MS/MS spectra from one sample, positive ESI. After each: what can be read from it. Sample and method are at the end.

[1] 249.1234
(84.9600,12),(127.0755,218) "C7H11O2+",(158.0963,19) "C11H12N+ (C2H5NO3 lost)",(172.0996,13),
(186.0758,14),(187.1229,54) "C12H15N2+ (CH2O3 lost)",(202.0864,14) "C12H12NO2+ (CH5NO lost)",(203.1182,17) "C12H15N2O+ (CH2O2 lost)",
(205.1330,22) "C12H17N2O+ (CO2 lost)",(231.0756,17),(231.1134,203) "C13H15N2O2+ (H2O lost)",(231.1494,27),
(232.0977,23) "C13H14NO3+ (NH3 lost)",(249.1244,999) "C13H17N2O3+ precursor"
ID: Ion formula C13H17N2O3+; adduct and structure open. (p = 0.98). RT 0.8 min.

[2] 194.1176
(85.0287,22) "C4H5O2+",(99.0442,22) "C5H7O2+ (C6H9N lost)",(109.0649,13) "C7H9O+ (C4H7NO lost)",(127.0391,26),
(131.0495,22) "C9H7O+ (C2H9NO lost)",(134.0967,13) "C9H12N+ (C2H4O2 lost)",(137.0599,28) "C8H9O2+ (C3H7N lost)",(151.0756,312) "C9H11O2+ (C2H5N lost)",
(162.0918,21) "C10H12NO+ (CH4O lost)",(163.0756,42) "C10H11O2+ (CH5N lost)",(165.0913,198) "C10H13O2+ (CH3N lost)",(170.9732,14),
(179.0942,20),(194.1178,999) "C11H16NO2+ precursor"
ID: Ion formula C11H16NO2+; adduct and structure open. Class: Tetrahydroisoquinolines. (p = 1.00). RT 0.9 min.

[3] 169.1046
(79.0545,33) "C6H7+ (C4H10S lost)",(81.0701,27) "C6H9+ (C4H8S lost)",(87.0264,262) "C4H7S+ (C6H10 lost)",(93.0700,54) "C7H9+ (C3H8S lost)",
(101.0420,581) "C5H9S+ (C5H8 lost)",(105.0369,34),(107.0855,31) "C8H11+ (C2H6S lost)",(113.0420,38) "C6H9S+ (C4H8 lost)",
(115.0577,44) "C6H11S+ (C4H6 lost)",(127.0577,169) "C7H11S+ (C3H6 lost)",(135.1169,47) "C10H15+ (H2S lost)",(169.1048,999) "C10H17S+ precursor"
ID: Ion formula C10H17S+; adduct and structure open. (p = 1.00). RT 0.9 min.

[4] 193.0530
(84.0572,673),(87.0264,59) "C4H7S+",(97.0285,161) "C5H5O2+ (C2H8O2S lost)",(143.0163,73) "C6H7O2S+ (CH6O2 lost)",
(146.0602,59),(147.0475,999) "C6H11O2S+ (CH2O2 lost)",(161.0269,170) "C6H9O3S+ (CH4O lost)",(193.0526,104) "C7H13O4S+ precursor"
ID: Ion C7H13O4S+, likely [M+H]+ of C7H12O4S; structure open. (p = 0.94). RT 0.9 min.

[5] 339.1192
(124.0761,72) "C7H10NO+",(161.0712,124) "C9H9N2O+",(207.0768,876) "C10H11N2O3+",(275.1023,121) "C14H15N2O4+ (CH2O2 + H2O lost)",
(277.1189,98) "C14H17N2O4+ (CH2O3 lost)",(293.1138,160) "C14H17N2O5+ (CH2O2 lost)",(294.0542,171),(303.0977,119) "C15H15N2O5+ (2 H2O lost)",
(303.1344,124),(321.1080,393) "C15H17N2O6+ (H2O lost)",(321.1446,175),(322.0913,120),
(322.1414,110),(339.1191,999) "C15H19N2O7+ precursor"
ID: Tentative composition C15H19N2O7+. (p = 0.56). RT 1.0 min.

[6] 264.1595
(134.0813,28),(144.0657,754) "C6H10NO3+",(190.0712,91),(196.0969,55) "C10H14NO3+ (C5H8 lost)",
(218.1180,28),(246.1124,45),(264.1601,999) "C15H22NO3+ precursor"
ID: Ion formula C15H22NO3+; adduct and structure open. (p = 0.94). RT 1.0 min.

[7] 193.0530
(81.0337,37),(84.0572,703),(87.0264,68) "C4H7S+",(97.0285,161) "C5H5O2+ (C2H8O2S lost)",
(143.0163,95) "C6H7O2S+ (CH6O2 lost)",(147.0475,999) "C6H11O2S+ (CH2O2 lost)",(161.0269,256) "C6H9O3S+ (CH4O lost)",(193.0524,82) "C7H13O4S+ precursor"
ID: Ion C7H13O4S+, likely [M+H]+ of C7H12O4S; structure open. (p = 0.94). RT 1.0 min.

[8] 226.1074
(89.0598,216) "C4H9O2+",(99.0442,52) "C5H7O2+",(103.0755,436) "C5H11O2+",(117.0547,58) "C5H9O3+",
(124.0394,403) "C6H6NO2+",(127.0391,150) "C6H7O3+ (C5H9NO lost)",(138.0550,46) "C7H8NO2+ (C4H8O2 lost)",(145.0497,56) "C6H9O4+ (C5H7N lost)",
(150.0915,81) "C9H12NO+ (C2H4O3 lost)",(166.1228,62),(181.0529,75),(194.1173,58),
(208.1323,46),(226.1077,999) "C11H16NO4+ precursor"
ID: Level 4: C11H15NO4 | [M+H]+. RT 1.0 min.

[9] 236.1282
(88.0758,12) "C4H10NO+",(146.0815,10) "C6H12NO3+ (C7H6 lost)",(162.0911,15) "C10H12NO+ (C3H6O2 lost)",(174.1277,9) "C12H16N+ (CH2O3 lost)",
(176.1065,24) "C11H14NO+ (C2H4O2 lost)",(190.0855,20) "C11H12NO2+ (C2H6O lost)",(190.1218,16) "C12H16NO+ (CH2O2 lost)",(192.1013,20) "C11H14NO2+ (C2H4O lost)",
(200.1078,10) "C13H14NO+ (2 H2O lost)",(208.0958,9),(218.0800,29),(218.1173,61) "C13H16NO2+ (H2O lost)",
(218.1516,14),(236.1281,999) "C13H18NO3+ precursor"
ID: Ion formula C13H18NO3+; adduct and structure open. (p = 1.00). RT 1.1 min.

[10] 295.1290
(84.0811,63) "C5H10N+",(85.0844,24),(231.1139,60) "C13H15N2O2+ (CH2O2 + H2O lost)",(233.1282,47) "C13H17N2O2+ (CH2O3 lost)",
(235.1084,27) "C12H15N2O3+ (C2H4O2 lost)",(249.1245,67) "C13H17N2O3+ (CH2O2 lost)",(250.1044,26),(251.1373,27),
(259.1082,46) "C14H15N2O3+ (2 H2O lost)",(277.0814,70),(277.1187,255) "C14H17N2O4+ (H2O lost)",(277.1558,27),
(278.1058,35),(295.1306,999) "C14H19N2O5+ precursor"
ID: Ion formula C14H19N2O5+; adduct and structure open. (p = 1.00). RT 1.1 min.

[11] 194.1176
(109.0649,13),(131.0492,22) "C9H7O+ (C2H9NO lost)",(134.0965,14) "C9H12N+ (C2H4O2 lost)",(137.0598,28) "C8H9O2+ (C3H7N lost)",
(151.0754,337) "C9H11O2+ (C2H5N lost)",(162.0914,19) "C10H12NO+ (CH4O lost)",(163.0754,44) "C10H11O2+ (CH5N lost)",(165.0911,206) "C10H13O2+ (CH3N lost)",
(179.0940,23),(194.1177,999) "C11H16NO2+ precursor"
ID: Ion formula C11H16NO2+; adduct and structure open. Class: Tetrahydroisoquinolines. (p = 1.00). RT 1.1 min.

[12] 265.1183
(144.0658,50) "C6H10NO3+",(145.0693,79),(188.0924,22) "C8H14NO4+ (C5H3N lost)",(203.1183,17) "C12H15N2O+ (CH2O3 lost)",
(204.1033,16),(205.0984,17),(219.1132,39) "C12H15N2O2+ (CH2O2 lost)",(220.0975,20) "C12H14NO3+ (CH3NO lost)",
(221.1279,24) "C12H17N2O2+ (CO2 lost)",(229.0992,17),(247.1082,230) "C13H15N2O3+ (H2O lost)",(247.1450,33),
(248.0914,24) "C13H14NO4+ (NH3 lost)",(265.1195,999) "C13H17N2O4+ precursor"
ID: Ion formula C13H17N2O4+; adduct and structure open. (p = 1.00). RT 1.1 min.

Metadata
Source given for the study: Ocean Environmental Samples
Instrument: Q Exactive
Sample metadata: method: Q Exactive
Project: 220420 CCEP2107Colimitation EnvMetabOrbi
